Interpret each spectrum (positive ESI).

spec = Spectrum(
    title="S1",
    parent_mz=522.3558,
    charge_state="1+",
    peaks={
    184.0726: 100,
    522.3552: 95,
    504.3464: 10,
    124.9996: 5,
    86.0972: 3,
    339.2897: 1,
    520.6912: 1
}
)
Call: The ion is C26H53NO7P+. Class: Glycerophospholipids. Confidence 1.00. Observed at 1.5 min.

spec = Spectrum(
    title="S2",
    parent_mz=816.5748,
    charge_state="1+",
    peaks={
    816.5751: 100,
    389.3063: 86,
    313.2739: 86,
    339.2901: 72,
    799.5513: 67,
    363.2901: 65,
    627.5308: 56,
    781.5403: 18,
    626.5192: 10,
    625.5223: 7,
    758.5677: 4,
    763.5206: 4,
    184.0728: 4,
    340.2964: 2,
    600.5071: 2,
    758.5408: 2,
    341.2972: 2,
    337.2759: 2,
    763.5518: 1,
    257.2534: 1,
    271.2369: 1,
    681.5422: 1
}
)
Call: Fragments are those of a phosphatidylglycerol (or its isomer BMP). Mass fits PG 38:4, C44H79O10P, as [M+NH4]+. Observed at 5.6 min.

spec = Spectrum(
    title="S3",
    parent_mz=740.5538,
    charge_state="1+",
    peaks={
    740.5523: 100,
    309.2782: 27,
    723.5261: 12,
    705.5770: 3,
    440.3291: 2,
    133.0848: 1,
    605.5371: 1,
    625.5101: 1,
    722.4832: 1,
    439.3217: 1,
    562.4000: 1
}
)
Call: Likely formula C38H74O12 ([M+NH4]+, ion C38H78NO12+). Class: Fatty Acyls. Confidence 0.95. Observed at 2.8 min.
Candidates for C38H74O12 [M+NH4]+, with the chance of each: CCCCCCCCC=CCCCCCCCC(=O)OCCOCCOCCOCCOCCOCCOCCOCCOCCOCCO (in silico), p=0.19; something else, p=0.81

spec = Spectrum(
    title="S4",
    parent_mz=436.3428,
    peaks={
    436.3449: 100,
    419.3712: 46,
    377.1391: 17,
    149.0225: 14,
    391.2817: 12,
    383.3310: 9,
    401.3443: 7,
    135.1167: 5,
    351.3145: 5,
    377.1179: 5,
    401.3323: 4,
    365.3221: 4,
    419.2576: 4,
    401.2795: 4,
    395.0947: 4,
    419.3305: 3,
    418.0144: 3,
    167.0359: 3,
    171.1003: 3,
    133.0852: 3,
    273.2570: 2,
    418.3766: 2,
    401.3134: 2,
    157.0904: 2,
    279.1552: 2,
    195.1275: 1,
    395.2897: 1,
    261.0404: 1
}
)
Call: Not annotated. Observed at 3.1 min.

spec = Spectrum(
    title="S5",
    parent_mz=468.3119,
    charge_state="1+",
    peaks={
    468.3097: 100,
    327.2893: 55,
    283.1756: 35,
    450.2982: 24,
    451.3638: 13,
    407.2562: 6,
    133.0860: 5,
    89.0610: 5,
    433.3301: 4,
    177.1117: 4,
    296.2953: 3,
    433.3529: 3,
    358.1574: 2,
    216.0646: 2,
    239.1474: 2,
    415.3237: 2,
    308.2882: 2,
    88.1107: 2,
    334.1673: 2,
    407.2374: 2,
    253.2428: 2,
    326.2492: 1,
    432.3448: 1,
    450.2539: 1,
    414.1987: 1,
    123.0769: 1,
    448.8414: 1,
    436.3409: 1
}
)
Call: The ion is C22H47NO7P+. Class: Glycerophospholipids. Confidence 1.00. Observed at 2.1 min.

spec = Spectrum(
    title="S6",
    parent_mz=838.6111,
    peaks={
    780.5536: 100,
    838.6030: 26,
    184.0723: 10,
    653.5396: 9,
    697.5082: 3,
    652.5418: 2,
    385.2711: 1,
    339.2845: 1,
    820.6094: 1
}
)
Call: Not annotated. Observed at 5.6 min.

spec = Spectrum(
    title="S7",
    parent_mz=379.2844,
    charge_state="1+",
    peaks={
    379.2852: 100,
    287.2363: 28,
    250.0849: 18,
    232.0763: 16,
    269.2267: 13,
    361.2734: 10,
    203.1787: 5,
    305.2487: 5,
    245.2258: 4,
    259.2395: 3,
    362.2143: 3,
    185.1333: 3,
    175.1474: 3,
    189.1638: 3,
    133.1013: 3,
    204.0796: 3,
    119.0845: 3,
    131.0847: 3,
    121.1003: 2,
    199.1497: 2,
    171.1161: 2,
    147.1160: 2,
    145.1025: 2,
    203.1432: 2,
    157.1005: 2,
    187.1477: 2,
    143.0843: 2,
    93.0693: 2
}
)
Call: The ion is C23H39O4+. Class: Glycerolipids. Confidence 1.00. Observed at 2.1 min.

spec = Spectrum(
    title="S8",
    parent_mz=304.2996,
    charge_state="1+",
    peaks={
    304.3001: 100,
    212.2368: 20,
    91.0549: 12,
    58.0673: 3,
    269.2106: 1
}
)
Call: The ion is C21H38N+. Class: Benzene and substituted derivatives. Confidence 1.00. Observed at 0.8 min.

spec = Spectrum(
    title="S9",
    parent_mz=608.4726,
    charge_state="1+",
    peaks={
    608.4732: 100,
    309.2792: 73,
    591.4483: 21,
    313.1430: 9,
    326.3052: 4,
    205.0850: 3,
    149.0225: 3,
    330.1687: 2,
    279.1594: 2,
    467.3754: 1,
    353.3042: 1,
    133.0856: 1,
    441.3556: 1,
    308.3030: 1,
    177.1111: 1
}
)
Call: Likely formula C32H62O9 ([M+NH4]+, ion C32H66NO9+). Class: Fatty Acyls. Confidence 0.97. Observed at 3.0 min.
Candidates for C32H62O9 [M+NH4]+, with the chance of each: CCCCCCCCC=CCCCCCCCC(=O)OCCOCCOCCOCCOCCOCCOCCO (in silico), p=0.16; something else, p=0.84

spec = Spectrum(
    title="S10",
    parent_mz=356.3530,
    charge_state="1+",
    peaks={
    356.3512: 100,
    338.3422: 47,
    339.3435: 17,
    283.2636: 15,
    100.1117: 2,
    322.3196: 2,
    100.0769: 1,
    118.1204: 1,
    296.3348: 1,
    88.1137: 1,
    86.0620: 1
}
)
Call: The ion is C22H46NO2+. Confidence 0.99. Observed at 4.8 min.
Candidates for C22H45NO2 [M+H]+, with the chance of each: 2-(diethylamino)ethyl hexadecanoate, CCCCCCCCCCCCCCCC(=O)OCCN(CC)CC, p=0.10; something else, p=0.90

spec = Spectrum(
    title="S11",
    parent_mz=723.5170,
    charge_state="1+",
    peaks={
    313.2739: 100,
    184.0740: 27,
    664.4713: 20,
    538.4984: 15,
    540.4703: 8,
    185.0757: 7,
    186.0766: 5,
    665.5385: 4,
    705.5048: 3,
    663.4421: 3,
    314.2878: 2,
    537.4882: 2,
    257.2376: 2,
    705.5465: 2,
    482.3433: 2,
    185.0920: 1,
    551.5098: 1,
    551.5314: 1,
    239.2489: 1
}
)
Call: The ion is C38H76O10P+. This ion alone may not settle the call. Confidence 0.95. Observed at 5.5 min.

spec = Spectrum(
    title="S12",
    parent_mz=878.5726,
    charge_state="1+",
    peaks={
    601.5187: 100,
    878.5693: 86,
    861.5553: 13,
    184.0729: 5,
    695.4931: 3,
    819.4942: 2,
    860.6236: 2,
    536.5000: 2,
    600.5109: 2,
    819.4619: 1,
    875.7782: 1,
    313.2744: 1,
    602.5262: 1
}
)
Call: Lipid: PI 36:3 (C45H81O13P, [M+NH4]+). Observed at 5.6 min.

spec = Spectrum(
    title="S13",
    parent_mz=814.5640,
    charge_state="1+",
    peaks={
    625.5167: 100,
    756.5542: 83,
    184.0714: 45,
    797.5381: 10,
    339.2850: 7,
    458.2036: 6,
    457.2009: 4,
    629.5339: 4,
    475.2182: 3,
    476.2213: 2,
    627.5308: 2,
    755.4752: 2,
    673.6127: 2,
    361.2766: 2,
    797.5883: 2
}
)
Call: The ion is C44H81NO10P+. Class: Glycerophospholipids. Confidence 0.93. Observed at 5.6 min.

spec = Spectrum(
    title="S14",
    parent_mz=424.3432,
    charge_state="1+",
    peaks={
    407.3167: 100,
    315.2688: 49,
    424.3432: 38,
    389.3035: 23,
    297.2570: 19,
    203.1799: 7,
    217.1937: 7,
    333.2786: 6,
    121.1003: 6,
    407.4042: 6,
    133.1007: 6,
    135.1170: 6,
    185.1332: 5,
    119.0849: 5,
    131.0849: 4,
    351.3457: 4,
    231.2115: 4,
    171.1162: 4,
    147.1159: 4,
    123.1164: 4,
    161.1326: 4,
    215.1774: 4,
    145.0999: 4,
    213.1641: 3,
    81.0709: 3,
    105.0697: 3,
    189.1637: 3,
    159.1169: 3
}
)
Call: The ion is C25H46NO4+. Class: Glycerolipids. Confidence 0.99. Observed at 2.8 min.

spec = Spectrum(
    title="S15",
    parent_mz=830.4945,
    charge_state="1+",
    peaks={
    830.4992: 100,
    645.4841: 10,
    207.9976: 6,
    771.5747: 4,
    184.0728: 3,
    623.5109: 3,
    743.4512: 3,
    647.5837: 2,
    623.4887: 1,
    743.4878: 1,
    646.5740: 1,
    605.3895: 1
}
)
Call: Likely formula C44H74NO10P ([M+Na]+, ion C44H74NNaO10P+). Class: Glycerophospholipids. Confidence 0.92. Observed at 5.3 min.

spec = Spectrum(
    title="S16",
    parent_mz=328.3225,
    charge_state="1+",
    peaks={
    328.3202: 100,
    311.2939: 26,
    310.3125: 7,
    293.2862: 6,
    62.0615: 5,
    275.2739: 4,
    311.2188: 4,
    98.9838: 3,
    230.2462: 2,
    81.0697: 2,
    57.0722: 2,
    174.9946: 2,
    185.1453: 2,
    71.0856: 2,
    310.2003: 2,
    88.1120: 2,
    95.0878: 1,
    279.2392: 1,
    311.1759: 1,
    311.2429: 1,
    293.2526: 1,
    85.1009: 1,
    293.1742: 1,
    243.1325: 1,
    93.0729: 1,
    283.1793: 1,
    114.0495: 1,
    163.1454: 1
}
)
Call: The ion is C20H42NO2+. Confidence 0.99. Observed at 3.3 min.

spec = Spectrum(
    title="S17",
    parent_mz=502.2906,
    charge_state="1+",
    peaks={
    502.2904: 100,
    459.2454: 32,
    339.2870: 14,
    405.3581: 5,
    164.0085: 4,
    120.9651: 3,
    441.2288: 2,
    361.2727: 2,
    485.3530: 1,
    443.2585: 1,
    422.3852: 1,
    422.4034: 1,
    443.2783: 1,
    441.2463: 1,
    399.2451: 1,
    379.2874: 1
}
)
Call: Likely formula C23H46NO7P ([M+Na]+, ion C23H46NNaO7P+). Class: Glycerophospholipids. Confidence 0.99. Observed at 1.7 min.

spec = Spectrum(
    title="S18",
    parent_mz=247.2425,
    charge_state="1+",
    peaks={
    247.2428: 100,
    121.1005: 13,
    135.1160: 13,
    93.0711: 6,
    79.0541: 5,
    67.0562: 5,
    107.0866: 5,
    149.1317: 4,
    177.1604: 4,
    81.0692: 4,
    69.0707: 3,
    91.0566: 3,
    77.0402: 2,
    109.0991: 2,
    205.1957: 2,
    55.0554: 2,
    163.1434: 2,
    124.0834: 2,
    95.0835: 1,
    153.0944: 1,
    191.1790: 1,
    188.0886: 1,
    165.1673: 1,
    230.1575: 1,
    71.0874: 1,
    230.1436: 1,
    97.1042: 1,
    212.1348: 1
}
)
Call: The ion is C18H31+. May be an in-source fragment. Confidence 0.94. Observed at 2.7 min.

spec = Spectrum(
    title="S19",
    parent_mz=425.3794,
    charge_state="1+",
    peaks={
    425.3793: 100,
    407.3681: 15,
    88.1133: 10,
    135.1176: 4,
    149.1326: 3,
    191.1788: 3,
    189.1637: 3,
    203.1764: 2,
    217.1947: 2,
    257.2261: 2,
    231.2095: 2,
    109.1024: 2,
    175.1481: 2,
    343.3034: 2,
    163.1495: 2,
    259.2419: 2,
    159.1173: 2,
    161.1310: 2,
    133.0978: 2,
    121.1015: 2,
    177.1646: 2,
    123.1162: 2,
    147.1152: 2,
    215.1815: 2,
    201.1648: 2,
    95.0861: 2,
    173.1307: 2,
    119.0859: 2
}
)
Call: The ion is C30H49O+. Class: Prenol lipids. Confidence 1.00. Observed at 4.1 min.
Candidates, with the chance of each: Betulin, C=C(C)C1CCC2(CO)CCC3(C)C(CCC4C5(C)CCC(O)C(C)(C)C5CCC43C)C12 as [M+H-H2O]+, p=0.11; Protopanaxadiol, CC(C)=CCCC(C)(O)C1CCC2(C)C1C(O)CC1C3(C)CCC(O)C(C)(C)C3CCC12C as [M+H-2H2O]+, p=0.05; something else, p=0.84

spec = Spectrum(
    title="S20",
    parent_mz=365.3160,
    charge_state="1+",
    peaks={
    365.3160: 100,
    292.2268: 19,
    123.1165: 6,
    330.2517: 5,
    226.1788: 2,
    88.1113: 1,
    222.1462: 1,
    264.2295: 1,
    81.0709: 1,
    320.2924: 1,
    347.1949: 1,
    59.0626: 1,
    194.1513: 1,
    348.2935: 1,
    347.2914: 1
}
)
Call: Likely formula C22H40N2O2 ([M+H]+, ion C22H41N2O2+). Confidence 0.96. Observed at 0.8 min.
Candidates for C22H40N2O2 [M+H]+, with the chance of each: CCC(C)(CC)C1C(=O)N(C2CC(C)(C)NC(C)(C)C2)C(=O)C1C(C)C, p=0.06; CCCCCCCCCC1CC(=O)N(C2CC(C)(C)NC(C)(C)C2)C1=O (in silico), p=0.04; something else, p=0.90

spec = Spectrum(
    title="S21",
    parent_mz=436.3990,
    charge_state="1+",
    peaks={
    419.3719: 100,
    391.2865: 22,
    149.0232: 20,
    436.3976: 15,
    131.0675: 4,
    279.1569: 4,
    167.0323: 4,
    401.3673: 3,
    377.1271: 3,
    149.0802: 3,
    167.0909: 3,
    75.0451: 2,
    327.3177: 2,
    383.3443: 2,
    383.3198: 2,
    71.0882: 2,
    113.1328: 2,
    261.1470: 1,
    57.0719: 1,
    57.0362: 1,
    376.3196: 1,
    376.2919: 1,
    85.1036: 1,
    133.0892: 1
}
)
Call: Likely formula C24H50O5 ([M+NH4]+, ion C24H54NO5+). Class: Glycerolipids. Confidence 0.96. Observed at 3.9 min.
Candidates for C24H50O5 [M+NH4]+, with the chance of each: CC(C)CCCCCCCCCCCCCCCOCC(O)COCC(O)CO, p=0.27; 3-(2-hydroxy-3-octadecoxypropoxy)propane-1,2-diol, CCCCCCCCCCCCCCCCCCOCC(O)COCC(O)CO, p=0.26; CCCCCCC(C)CCCCCCCCCCOCC(O)COCC(O)CO, p=0.05; CC(C)CCCCCCCCCCCCCCCOC(CO)COCC(O)CO, p=0.04; 2-[2-[2-(2-hexadecoxyethoxy)ethoxy]ethoxy]ethanol, CCCCCCCCCCCCCCCCOCCOCCOCCOCCO, p=0.03; something else, p=0.35

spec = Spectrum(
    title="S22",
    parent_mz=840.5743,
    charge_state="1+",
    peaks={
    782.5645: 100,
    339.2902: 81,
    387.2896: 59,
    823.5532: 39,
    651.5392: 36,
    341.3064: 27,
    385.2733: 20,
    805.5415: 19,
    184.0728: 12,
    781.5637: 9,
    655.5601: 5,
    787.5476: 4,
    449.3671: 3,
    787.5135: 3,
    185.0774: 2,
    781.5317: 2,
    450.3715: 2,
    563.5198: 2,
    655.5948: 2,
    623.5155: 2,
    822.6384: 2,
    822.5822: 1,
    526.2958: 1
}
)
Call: The ion is C46H83NO10P+. Class: Glycerophospholipids. Confidence 0.99. Observed at 5.6 min.

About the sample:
Species: Mus musculus
Study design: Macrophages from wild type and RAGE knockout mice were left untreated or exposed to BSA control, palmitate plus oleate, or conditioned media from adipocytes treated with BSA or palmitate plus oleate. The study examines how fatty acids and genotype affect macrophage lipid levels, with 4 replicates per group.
Treatment: palmitate + oleate
Method: QTOF positive mode
Material: macrophages
Genotype: RAGE knockout
Project: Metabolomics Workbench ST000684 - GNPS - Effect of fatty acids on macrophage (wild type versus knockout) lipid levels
